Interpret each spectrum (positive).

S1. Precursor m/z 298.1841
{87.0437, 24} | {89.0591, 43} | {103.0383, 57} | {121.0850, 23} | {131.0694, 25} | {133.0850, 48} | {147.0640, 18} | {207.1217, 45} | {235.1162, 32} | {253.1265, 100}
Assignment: C12H28NO7+; most likely C12H24O7 as [M+NH4]+. No structure assigned. Likely class: Carboxylic acids and derivatives. Eluted at 132 s.
Possible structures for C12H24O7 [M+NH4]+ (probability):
  CCOC(=O)COCCOCCOCCOCCO (48%)
  other (52%)
Fragment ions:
  87.0437 C4H7O2+
  89.0591 C4H9O2+
  103.0383 C4H7O3+
  121.0850 C5H13O3+
  131.0694 C6H11O3+
  133.0850 C6H13O3+
  147.0640 C6H11O4+
  207.1217 C9H19O5+ (C3H9NO2 lost)
  235.1162 C10H19O6+ (C2H9NO lost)
  253.1265 C10H21O7+ (C2H7N lost)

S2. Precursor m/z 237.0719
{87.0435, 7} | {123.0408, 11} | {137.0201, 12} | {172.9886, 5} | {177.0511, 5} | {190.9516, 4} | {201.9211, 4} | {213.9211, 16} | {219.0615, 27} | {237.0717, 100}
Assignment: Composition C10H14NaO5+; not identified further. This ion alone may not settle the call. Eluted at 132 s.
Fragment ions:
  87.0435 C4H7O2+
  123.0408 C5H8NaO2+
  137.0201 C5H6NaO3+
  177.0511 C8H10NaO3+ (C2H4O2 lost)
  219.0615 C10H12NaO4+ (H2O lost)
  237.0717 precursor

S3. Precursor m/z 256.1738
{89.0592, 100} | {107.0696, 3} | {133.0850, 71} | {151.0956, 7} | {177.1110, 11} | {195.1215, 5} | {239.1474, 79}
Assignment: Best structure, with high confidence: pentaethylene glycol, OCCOCCOCCOCCOCCO (C10H22O6, [M+NH4]+). Likely class: Organooxygen compounds. Eluted at 135 s.
Possible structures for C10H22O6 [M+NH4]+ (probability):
  pentaethylene glycol, OCCOCCOCCOCCOCCO (91%)
  other (9%)
Fragment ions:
  89.0592 C4H9O2+ (*CCOCCO)
  133.0850 C6H13O3+ (*CCOCCOCCO)
  151.0956 C6H15O4+ (*OCCOCCOCCO)
  177.1110 C8H17O4+ (*CCOCCOCCOCCO)
  195.1215 C8H19O5+ (*OCCOCCOCCOCCO)
  239.1474 C10H23O6+ (NH3 lost)

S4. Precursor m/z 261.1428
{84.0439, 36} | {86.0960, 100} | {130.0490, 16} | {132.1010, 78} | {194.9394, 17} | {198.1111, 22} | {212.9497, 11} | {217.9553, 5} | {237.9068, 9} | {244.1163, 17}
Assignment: C11H20N2O5, seen as [M+H]+. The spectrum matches gamma-Glutamylleucine, CC(C)CC(NC(=O)CCC(N)C(=O)O)C(=O)O (MSI level 2). Isomers are not excluded. (Carboxylic acids and derivatives). Eluted at 138 s.
Fragment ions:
  84.0439 C4H6NO+
  86.0960 C5H12N+
  130.0490 C5H8NO3+
  132.1010 C6H14NO2+
  198.1111 C10H16NO3+ (CH5NO2 lost)
  244.1163 C11H18NO5+ (NH3 lost)

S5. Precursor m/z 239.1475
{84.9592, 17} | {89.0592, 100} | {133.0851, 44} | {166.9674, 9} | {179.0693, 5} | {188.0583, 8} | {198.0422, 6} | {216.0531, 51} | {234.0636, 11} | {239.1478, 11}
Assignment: Composition C10H23O6+; not identified further. Likely class: Organooxygen compounds. May be an in-source fragment. Eluted at 141 s.
Fragment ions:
  89.0592 C4H9O2+
  133.0851 C6H13O3+
  239.1478 precursor

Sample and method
Source given for the study: environmental samples
Mass spectrometer: Q Exactive
Preparation in this study: PPL solid-phase extraction of seawater and aerosol samples, methanol elution, LC-MS on Q Exactive.
This injection: time: bloom 1; extract: PPL solid-phase extraction, methanol elution
Study: IIN - MART2018 Sea Spray Aerosol
Accession: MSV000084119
